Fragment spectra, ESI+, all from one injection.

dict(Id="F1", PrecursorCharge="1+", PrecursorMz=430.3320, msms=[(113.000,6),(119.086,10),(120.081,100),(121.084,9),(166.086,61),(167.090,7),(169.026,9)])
Likely formula C27H43NO3 ([M+H]+, ion C27H44NO3+). Class: Carboxylic acids and derivatives. (p = 0.97). tR 5.8 min.
Assigned peaks: 119.086 C9H11+; 120.081 C8H10N+; 166.086 C9H12NO2+

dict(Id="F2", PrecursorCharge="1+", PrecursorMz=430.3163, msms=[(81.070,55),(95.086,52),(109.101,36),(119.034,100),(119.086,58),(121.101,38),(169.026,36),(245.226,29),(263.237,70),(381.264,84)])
Likely formula C23H40O6 ([M+NH4]+, ion C23H44NO6+). (p = 0.97). tR 5.7 min.
Ranked candidates for C23H40O6 [M+NH4]+: 0.12 COC(=O)CCCCCCCC=CCCCCCCCCOC(=O)CCC(=O)O (in silico); 0.05 CCCCCC(OC(=O)CCCC(=O)O)C(O)CC=CCCCCCCCC=O; 0.83 other
Assigned peaks: 81.070 C6H9+; 95.086 C7H11+; 109.101 C8H13+; 119.034 C4H7O4+; 119.086 C9H11+; 121.101 C9H13+; 263.237 C18H31O+; 381.264 C22H37O5+ (loss of CH7NO)

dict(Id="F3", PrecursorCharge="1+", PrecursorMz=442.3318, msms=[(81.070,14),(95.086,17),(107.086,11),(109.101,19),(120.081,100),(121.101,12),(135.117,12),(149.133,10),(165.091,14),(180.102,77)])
Likely formula C28H43NO3 ([M+H]+, ion C28H44NO3+). Class: Carboxylic acids and derivatives. (p = 0.94). tR 5.8 min.
Assigned peaks: 81.070 C6H9+; 95.086 C7H11+; 107.086 C8H11+; 109.101 C8H13+; 120.081 C8H10N+; 121.101 C9H13+; 135.117 C10H15+; 149.133 C11H17+; 165.091 C10H13O2+; 180.102 C10H14NO2+

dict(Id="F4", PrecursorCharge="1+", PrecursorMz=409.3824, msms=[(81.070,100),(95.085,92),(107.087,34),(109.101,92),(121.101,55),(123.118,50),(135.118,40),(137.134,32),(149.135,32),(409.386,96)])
Composition C30H49+; not identified further. (p = 1.00). tR 6.6 min.
Assigned peaks: 81.070 C6H9+; 95.085 C7H11+; 107.087 C8H11+; 109.101 C8H13+; 121.101 C9H13+; 409.386 precursor

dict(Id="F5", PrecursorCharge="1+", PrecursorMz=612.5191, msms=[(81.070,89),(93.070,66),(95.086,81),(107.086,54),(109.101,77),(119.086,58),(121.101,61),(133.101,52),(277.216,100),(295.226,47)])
Composition C36H70NO6+; not identified further. (p = 0.95). tR 6.2 min.
Assigned peaks: 81.070 C6H9+; 93.070 C7H9+; 95.086 C7H11+; 107.086 C8H11+; 109.101 C8H13+; 119.086 C9H11+; 121.101 C9H13+; 133.101 C10H13+; 277.216 C18H29O2+; 295.226 C18H31O3+

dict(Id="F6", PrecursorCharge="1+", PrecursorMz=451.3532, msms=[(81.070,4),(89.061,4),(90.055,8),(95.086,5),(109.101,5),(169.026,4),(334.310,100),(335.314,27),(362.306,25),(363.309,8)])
Likely formula C26H46N2O4 ([M+H]+, ion C26H47N2O4+). (p = 0.94). tR 5.6 min.
Assigned peaks: 81.070 C6H9+; 90.055 C3H8NO2+; 95.086 C7H11+; 109.101 C8H13+; 334.310 C22H40NO+; 362.306 C23H40NO2+ (loss of C3H7NO2)

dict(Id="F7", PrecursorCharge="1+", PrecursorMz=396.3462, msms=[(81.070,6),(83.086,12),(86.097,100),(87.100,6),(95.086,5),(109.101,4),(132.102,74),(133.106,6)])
C24H45NO3, seen as [M+H]+: FA 18:1 amide of leucine. The chain is known only by its carbons and double bonds. tR 5.8 min.
Assigned peaks: 81.070 C6H9+; 83.086 C6H11+; 86.097 C5H12N+; 95.086 C7H11+; 109.101 C8H13+; 132.102 C6H14NO2+

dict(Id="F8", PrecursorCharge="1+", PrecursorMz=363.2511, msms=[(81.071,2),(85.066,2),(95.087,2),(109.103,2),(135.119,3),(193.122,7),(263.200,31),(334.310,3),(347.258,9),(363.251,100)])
Likely formula C20H36O4 ([M+Na]+, ion C20H36NaO4+). Another ion of the same compound would help confirm this. (p = 0.90). tR 5.6 min.
Assigned peaks: 81.071 C6H9+; 85.066 C5H9O+; 95.087 C7H11+; 193.122 C12H17O2+; 263.200 C17H27O2+; 363.251 precursor

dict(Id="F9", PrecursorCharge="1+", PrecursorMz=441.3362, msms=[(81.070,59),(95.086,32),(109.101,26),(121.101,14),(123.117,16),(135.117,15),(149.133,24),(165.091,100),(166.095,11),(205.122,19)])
Likely formula C29H44O3 ([M+H]+, ion C29H45O3+). Class: Prenol lipids. (p = 0.80). tR 6.0 min.
Ranked candidates for C29H44O3 [M+H]+: 0.41 Vatiquinone, CC(C)=CCCC(C)=CCCC(C)=CCCC(C)(O)CCC1=C(C)C(=O)C(C)=C(C)C1=O; 0.13 13'-hydroxy-alpha-tocotrienol, CC(=CCCC(C)=CCCC(C)=CCCC1(C)CCc2c(C)c(O)c(C)c(C)c2O1)CO; 0.06 CC(C)=CCCC(C)=CCCC(C)=CCCC1(C)CCc2c(CO)c(O)c(C)c(C)c2O1; 0.40 other
Assigned peaks: 81.070 C6H9+; 95.086 C7H11+; 109.101 C8H13+; 121.101 C9H13+; 123.117 C9H15+; 135.117 C10H15+; 149.133 C11H17+; 165.091 C10H13O2+; 205.122 C13H17O2+

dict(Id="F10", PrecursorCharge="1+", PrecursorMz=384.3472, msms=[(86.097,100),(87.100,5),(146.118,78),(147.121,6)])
Likely formula C23H45NO3 ([M+H]+, ion C23H46NO3+). (p = 0.99). tR 5.9 min.
Ranked candidates for C23H45NO3 [M+H]+: 0.17 methyl (2S)-2-(hexadecanoylamino)-4-methylpentanoate, CCCCCCCCCCCCCCCC(=O)NC(CC(C)C)C(=O)OC; 0.83 other
Assigned peaks: 86.097 C5H12N+; 146.118 C7H16NO2+

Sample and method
Organism: Zea mays
Acquired on: Q-Exactive
Preparation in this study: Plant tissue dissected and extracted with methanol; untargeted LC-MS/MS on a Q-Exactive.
Material: corn plant tissue
Extract: methanol
Treatment: untreated control
Project: Corn-Bacillus Interaction V
MassIVE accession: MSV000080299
